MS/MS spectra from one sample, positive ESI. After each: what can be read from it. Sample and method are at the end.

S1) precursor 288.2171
81.071 -- 4, 90.978 -- 18, 99.081 -- 2, 112.113 -- 3, 114.092 -- 51 <C6H12NO+>, 128.143 -- 36 <C8H18N+>, 140.071 -- 8 <C7H10NO2+>, 155.072 -- 3
158.117 -- 100 <C8H16NO2+>, 159.122 -- 2, 196.208 -- 7 <C13H26N+>, 198.224 -- 4, 220.936 -- 5, 242.212 -- 40 <C14H28NO2+>, 243.218 -- 9, 288.216 -- 77 <C15H30NO4+ (precursor)>
Call: Level 4: C15H30NO4+. Eluted at 197 s.

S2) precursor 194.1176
89.060 -- 3, 107.051 -- 3 <C7H7O+>, 109.960 -- 1, 135.044 -- 52 <C8H7O2+>, 136.049 -- 5, 142.980 -- 1, 170.976 -- 2, 177.067 -- 1
191.062 -- 5, 194.118 -- 100 <C11H16NO2+ (precursor)>
Call: The ion is C11H16NO2+. (p = 0.99). Eluted at 198 s.

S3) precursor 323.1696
89.061 -- 6 <C4H9O2+>, 101.061 -- 5 <C5H9O2+>, 111.044 -- 23 <C6H7O2+>, 129.055 -- 7 <C6H9O3+>, 155.070 -- 44 <C8H11O3+>, 156.075 -- 6, 173.081 -- 57 <C8H13O4+>, 174.087 -- 6
199.097 -- 8, 217.107 -- 100 <C10H17O5+>, 218.111 -- 13, 261.137 -- 7 <C12H21O6+>
Call: The ion is C14H27O8+. Class: Fatty Acyls. (p = 0.98). Eluted at 198 s.

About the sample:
Mass spectrometer: Q Exactive
Preparation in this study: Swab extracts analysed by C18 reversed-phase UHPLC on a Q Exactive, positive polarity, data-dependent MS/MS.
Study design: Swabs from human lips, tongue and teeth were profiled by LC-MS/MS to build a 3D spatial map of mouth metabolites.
Run type: standard
Method: C18 RP-UHPLC, Q Exactive, positive mode
Data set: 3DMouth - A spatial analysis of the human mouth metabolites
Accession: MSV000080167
